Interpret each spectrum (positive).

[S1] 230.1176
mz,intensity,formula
57.070,56,C4H9+ loss of C10H7NO2
67.055,39,
72.081,90,C4H10N+ loss of C10H6O2
76.040,40,
86.097,41,
105.070,999,C8H9+ loss of C6H7NO2
109.102,42,C8H13+ loss of C6H3NO2
117.070,94,C9H9+ loss of C5H7NO2
172.112,226,C12H14N+ loss of C2H2O2
184.112,498,C13H14N+ loss of CH2O2
202.122,40,
212.107,419,C14H14NO+ loss of H2O
218.744,60,
230.118,56,C14H16NO2+ precursor
Best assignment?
Ion C14H16NO2+, likely [M+H]+ of C14H15NO2; structure open. Eluted at 3.9 min.
Structure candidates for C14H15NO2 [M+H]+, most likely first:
  Ganodine, O=Cc1ccc(CO)n1CCc1ccccc1 30%
  O=C(CO)c1cccn1CCc1ccccc1 (in silico) 6%
  something else 64%

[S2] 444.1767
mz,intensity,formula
223.965,158,
227.082,88,C13H11N2O2+
255.077,99,C14H11N2O3+ loss of C8H15NO4
263.081,117,
281.092,93,C16H13N2O3+ loss of C6H13NO4
291.076,247,
299.103,268,C16H15N2O4+ loss of C6H11NO3
309.087,999,C17H13N2O4+ loss of C5H13NO3
327.097,519,C17H15N2O5+ loss of C5H11NO2
354.144,87,
378.143,89,
380.158,206,C18H24N2O7+•
426.164,453,
444.174,80,C22H26N3O7+ precursor
Best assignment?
Ion C22H26N3O7+, likely [M+H]+ of C22H25N3O7; structure open. Eluted at 3.9 min.

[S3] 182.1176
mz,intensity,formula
68.050,214,C4H6N+ loss of C6H10O2
69.070,111,C5H9+ loss of C5H7NO2
73.065,20,
80.050,999,C5H6N+ loss of C5H10O2
94.066,239,C6H8N+ loss of C4H8O2
114.055,29,
116.966,99,
126.055,175,C6H8NO2+ loss of C4H8
136.112,999,C9H14N+ loss of CH2O2
139.982,103,
154.123,22,
156.998,15,
182.117,401,C10H16NO2+ precursor
What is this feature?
The ion is C10H16NO2+. Possibly formed in the source. Eluted at 3.9 min.

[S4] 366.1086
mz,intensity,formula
129.929,15,
181.016,14,
206.083,40,
207.092,19,
224.924,33,
235.086,30,
263.081,999,C16H11N2O2+ loss of C3H5NO3
263.106,16,
280.709,13,
281.092,390,C16H13N2O3+ loss of C3H3NO2
309.087,502,C17H13N2O4+ loss of C2H3NO
348.096,30,
366.108,121,C19H16N3O5+ precursor
Identity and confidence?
Ion C19H16N3O5+, likely [M+H]+ of C19H15N3O5; structure open. Eluted at 3.9 min.
Structure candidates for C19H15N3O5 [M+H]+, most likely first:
  O=C(O)CNC(=O)c1cc2c([nH]c3ccccc32)c(-c2ccc(CO)o2)n1 (in silico) 18%
  something else 82%

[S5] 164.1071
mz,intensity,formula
68.050,87,C4H6N+ loss of C6H8O
69.070,585,C5H9+ loss of C5H5NO
80.050,311,C5H6N+ loss of C5H8O
94.066,83,C6H8N+ loss of C4H6O
96.045,343,C5H6NO+ loss of C5H8
106.066,43,C7H8N+ loss of C3H6O
108.045,999,C6H6NO+ loss of C4H8
117.967,35,
122.060,207,C7H8NO+ loss of C3H6
131.073,53,
136.112,142,C9H14N+ loss of CO
140.983,53,
146.096,398,C10H12N+ loss of H2O
164.107,389,C10H14NO+ precursor
What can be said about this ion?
The ion is C10H14NO+. Possibly formed in the source. Eluted at 3.9 min.

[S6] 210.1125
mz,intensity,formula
68.050,139,C4H6N+ loss of C7H10O3
69.070,195,C5H9+ loss of C6H7NO3
80.050,704,C5H6N+ loss of C6H10O3
94.066,139,C6H8N+ loss of C5H8O3
96.045,125,C5H6NO+ loss of C6H10O2
106.065,22,
108.045,392,C6H6NO+ loss of C5H10O2
120.081,16,
122.060,69,C7H8NO+ loss of C4H8O2
126.055,132,C6H8NO2+ loss of C5H8O
136.112,999,C9H14N+ loss of C2H2O3
146.096,226,C10H12N+ loss of CH2O2 + H2O
164.107,689,C10H14NO+ loss of CH2O2
182.118,572,C10H16NO2+ loss of CO
Identity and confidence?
Ion C11H16NO3+, likely [M+H]+ of C11H15NO3; structure open. Likely class: Carboxylic acids and derivatives. Eluted at 3.9 min.
Structure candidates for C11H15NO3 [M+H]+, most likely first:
  2-(2-formylpyrrol-1-yl)-4-methylpentanoic acid, CC(C)CC(C(=O)O)n1cccc1C=O 24%
  2-(2-formylpyrrol-1-yl)-3-methylpentanoic acid, CCC(C)C(C(=O)O)n1cccc1C=O 15%
  6-(5-formyl-1H-pyrrol-2-yl)hexanoic acid, O=Cc1ccc(CCCCCC(=O)O)[nH]1 5%
  something else 56%

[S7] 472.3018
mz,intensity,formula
86.097,999,C5H12N+
112.078,39,
200.128,142,C10H18NO3+
228.122,99,
245.185,87,
286.804,38,
Annotation?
Ion C23H42N3O7+, likely [M+H]+ of C23H41N3O7; structure open. Eluted at 4.0 min.

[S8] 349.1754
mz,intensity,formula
69.070,43,C5H9+
86.097,154,C5H12N+
88.040,19,
100.040,14,
103.054,15,C8H7+
120.081,999,C8H10N+
131.049,23,C9H7O+
149.059,21,C9H9O2+
156.102,181,C8H14NO2+ loss of C10H11NO3
166.086,333,C9H12NO2+ loss of C9H13NO3
218.117,13,C13H16NO2+ loss of C5H9NO3
236.090,28,
250.106,26,
349.175,57,C18H25N2O5+ precursor
What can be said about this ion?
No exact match. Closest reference: a known compound, CCCC=CC(=O)NC(Cc1ccccc1)C(=O)O ([M+H]+ 262.1438), shifted by +87.0320 (+C3H5NO2). Formula C18H24N2O5, [M+H]+. The scaffold is a hypothesis. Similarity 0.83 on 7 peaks. Eluted at 4.0 min.

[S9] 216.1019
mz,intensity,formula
68.050,100,C4H6N+ (piece *n1cccc1)
79.055,34,C6H7+ (piece *c1ccccc1)
80.050,53,C5H6N+ loss of C8H8O2
91.055,270,C7H7+ benzyl/tropylium
103.055,212,C8H7+ loss of C5H7NO2
107.049,175,C7H7O+ loss of C6H7NO
131.049,211,C9H7O+ loss of C4H7NO
143.085,25,C11H11+ loss of C2H3NO2
153.070,61,C12H9+ loss of CH5NO2
168.081,188,C12H10N+ loss of CH4O2
170.096,999,C12H12N+ loss of CH2O2
188.106,22,C12H14NO+ loss of CO
198.091,23,
216.102,477,C13H14NO2+ precursor
What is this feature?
3-phenyl-2-pyrrolylpropanoic acid, C13H13NO2, [M+H]+, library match (level 2). SMILES O=C(O)C(Cc1ccccc1)n1cccc1. Class: Phenylpropanoids and polyketides / Phenylpropanoic acids. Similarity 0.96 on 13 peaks. Eluted at 4.0 min.

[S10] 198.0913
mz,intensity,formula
61.055,41,
80.050,175,C5H6N+ loss of C8H6O
91.054,52,C7H7+ loss of C6H5NO
103.054,140,C8H7+ loss of C5H5NO
105.070,909,C8H9+ loss of C5H3NO
120.044,122,C7H6NO+ loss of C6H6
131.049,550,C9H7O+ loss of C4H5N
153.069,55,C12H9+ loss of CH3NO
155.073,61,
168.081,262,C12H10N+ loss of CH2O
170.096,915,C12H12N+ loss of CO
180.081,289,C13H10N+ loss of H2O
196.075,47,
198.091,999,C13H12NO+ precursor
What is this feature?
The ion is C13H12NO+. Eluted at 4.0 min.

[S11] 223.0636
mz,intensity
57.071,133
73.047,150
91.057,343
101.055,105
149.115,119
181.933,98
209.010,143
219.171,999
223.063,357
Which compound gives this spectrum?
No confident match or formula. Eluted at 4.0 min.

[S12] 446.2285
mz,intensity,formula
63.905,48,
70.066,321,C4H8N+
86.097,869,C5H12N+
116.071,999,C5H10NO2+
120.081,104,C8H10N+
130.972,55,
190.086,103,C11H12NO2+
402.429,59,
Which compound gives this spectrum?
Ion C23H32N3O6+, likely [M+H]+ of C23H31N3O6; structure open. Likely class: Carboxylic acids and derivatives. Eluted at 4.0 min.

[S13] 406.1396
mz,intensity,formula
206.083,35,
207.091,13,
211.073,12,
222.922,43,
235.086,25,
247.086,85,C16H11N2O+ loss of C6H9NO4
262.074,15,
263.081,999,C16H11N2O2+ loss of C6H9NO3
279.133,27,
281.092,361,C16H13N2O3+ loss of C6H7NO2
309.087,618,C17H13N2O4+ loss of C5H7NO
360.133,16,
388.128,98,
406.138,120,C22H20N3O5+ precursor
Which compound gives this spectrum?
Ion C22H20N3O5+, likely [M+H]+ of C22H19N3O5; structure open. Eluted at 4.0 min.
Structure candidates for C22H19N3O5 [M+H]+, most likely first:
  O=C(O)C1CCCN1C(=O)c1cc2c([nH]c3ccccc32)c(-c2ccc(CO)o2)n1 (in silico) 21%
  something else 79%

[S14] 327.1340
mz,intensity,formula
69.070,68,C5H9+
105.070,54,C8H9+
106.066,140,C7H8N+
114.055,416,C5H8NO2+
116.071,49,C5H10NO2+
122.060,64,C7H8NO+
134.060,999,C8H8NO+ loss of C10H11NO3
146.096,412,C10H12N+ loss of C8H7NO4
162.055,699,C9H8NO2+ loss of C9H11NO2
168.102,65,C9H14NO2+ loss of C9H5NO2
182.118,539,
225.138,51,C15H17N2+ loss of C3H2O4
253.133,277,
281.128,918,C17H17N2O2+ loss of CH2O2
Identity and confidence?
Ion C18H19N2O4+, likely [M+H]+ of C18H18N2O4; structure open. Likely class: Carboxylic acids and derivatives. Eluted at 4.0 min.

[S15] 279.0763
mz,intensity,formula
68.064,19,
69.071,16,
86.045,14,
91.068,15,
149.024,15,
183.047,14,
205.076,500,C14H9N2+ loss of C2H2O3
211.072,16,
222.270,28,
233.044,21,
233.071,568,C15H9N2O+ loss of CH2O2
251.051,31,
251.081,999,C15H11N2O2+ loss of CO
279.076,622,C16H11N2O3+ precursor
What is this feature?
Ion C16H11N2O3+, likely [M+H]+ of C16H10N2O3; structure open. Eluted at 4.1 min.
Structure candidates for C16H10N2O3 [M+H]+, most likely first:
  1-(furan-3-yl)-9H-pyrido[3,4-b]indole-3-carboxylic acid, O=C(O)c1cc2c([nH]c3ccccc32)c(-c2ccoc2)n1 24%
  Dehydroxymethylflazine, O=C(O)c1cc2c([nH]c3ccccc32)c(-c2ccco2)n1 23%
  O=C(O)C(=O)c1c[nH]c2c1ccc1c3ccccc3[nH]c12 4%
  11-oxo-5,10-dihydroindolo[3,2-b]quinoline-9-carboxylic acid, O=C(O)c1cccc2c1[nH]c1c(=O)c3ccccc3[nH]c12 3%
  something else 46%

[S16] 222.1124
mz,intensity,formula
55.055,37,
82.066,49,C5H8N+ loss of C7H8O3
83.050,111,C5H7O+ loss of C7H9NO2
94.066,56,C6H8N+ loss of C6H8O3
108.045,59,C6H6NO+ loss of C6H10O2
110.060,56,C6H8NO+ loss of C6H8O2
131.085,32,
133.089,48,
138.055,116,C7H8NO2+ loss of C5H8O
148.112,999,C10H14N+ loss of C2H2O3
166.050,43,C8H8NO3+ loss of C4H8
176.107,339,C11H14NO+ loss of CH2O2
194.117,113,C11H16NO2+ loss of CO
222.112,44,C12H16NO3+ precursor
What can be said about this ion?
Ion C12H16NO3+, likely [M+H]+ of C12H15NO3; structure open. Eluted at 4.1 min.
Structure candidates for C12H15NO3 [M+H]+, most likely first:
  CCC(C)C1C(=O)OCc2ccc(C=O)n21 21%
  CC(C)CC1C(=O)OCc2ccc(C=O)n21 12%
  Cc1ccc(C=O)n1C1C(=O)OC(C)C1C (in silico) 3%
  something else 64%

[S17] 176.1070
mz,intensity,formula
55.055,344,C4H7+ loss of C7H7NO
65.039,99,C5H5+ loss of C6H9NO
83.050,647,C5H7O+ loss of C6H7N
94.066,157,C6H8N+ loss of C5H6O
107.086,62,C8H11+ loss of C3H3NO
108.045,66,C6H6NO+ loss of C5H8
120.044,100,C7H6NO+ loss of C4H8
120.081,64,C8H10N+ loss of C3H4O
131.085,85,C10H11+ loss of CH3NO
132.081,70,C9H10N+ loss of C2H4O
133.089,120,
148.112,961,C10H14N+ loss of CO
161.085,64,
176.107,999,C11H14NO+ precursor
Annotation?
The ion is C11H14NO+. Eluted at 4.1 min.

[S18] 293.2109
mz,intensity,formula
55.055,516,C4H7+
67.055,318,C5H7+
79.055,287,C6H7+
81.070,332,C6H9+
83.086,486,C6H11+
93.070,314,C7H9+
97.102,924,C7H13+ loss of C11H16O3
105.070,226,C8H9+ loss of C10H20O3
107.086,482,C8H11+ loss of C10H18O3
125.096,999,C8H13O+ loss of C10H16O2
189.112,346,
219.789,345,
275.200,274,C18H27O2+ loss of H2O
293.209,294,C18H29O3+ precursor
Annotation?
The ion is C18H29O3+. Likely class: Fatty Acyls. Eluted at 4.1 min.

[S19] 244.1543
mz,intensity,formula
55.055,39,
67.055,405,C5H7+ loss of C7H15NO4
69.034,42,C4H5O+ loss of C8H17NO3
83.086,64,C6H11+ loss of C6H11NO4
90.055,999,C3H8NO2+ loss of C9H14O2
95.086,40,
109.101,543,C8H13+ loss of C4H9NO4
131.049,50,C9H7O+ loss of C3H15NO3
170.096,54,
173.118,116,C9H17O3+ loss of C3H5NO
198.092,51,
198.149,61,C11H20NO2+ loss of CH2O2
216.102,222,
226.180,52,
What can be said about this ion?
The ion is C12H22NO4+. Eluted at 4.1 min.

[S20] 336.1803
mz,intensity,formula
67.055,153,C5H7+
109.030,42,
109.102,202,C8H13+
120.081,266,C8H10N+
136.076,999,C8H10NO+
147.044,85,C9H7O2+ loss of C9H19NO3
165.055,462,C9H9O3+ loss of C9H17NO2
166.086,174,C9H12NO2+ loss of C9H14O3
173.118,73,C9H17O3+ loss of C9H9NO2
182.081,468,C9H12NO3+ loss of C9H14O2
215.192,43,
219.146,261,
290.175,58,C17H24NO3+ loss of CH2O2
303.327,50,
What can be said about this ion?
Ion C18H26NO5+, likely [M+H]+ of C18H25NO5; structure open. Likely class: Carboxylic acids and derivatives. Eluted at 4.1 min.
Structure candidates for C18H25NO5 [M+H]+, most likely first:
  3-(4-hydroxyphenyl)-2-(3-oxononanoylamino)propanoic acid, CCCCCCC(=O)CC(=O)NC(Cc1ccc(O)cc1)C(=O)O 19%
  CC(=O)CCCCCCC(=O)NC(Cc1ccc(O)cc1)C(=O)O (in silico) 9%
  something else 72%

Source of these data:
Organisms in the study include: Botrytis cinerea, Bacillus subtilis
Instrument: Q Exactive HF
Sample: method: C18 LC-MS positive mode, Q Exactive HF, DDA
Data set: Botrytis-Bacillus - Interaction
Keywords: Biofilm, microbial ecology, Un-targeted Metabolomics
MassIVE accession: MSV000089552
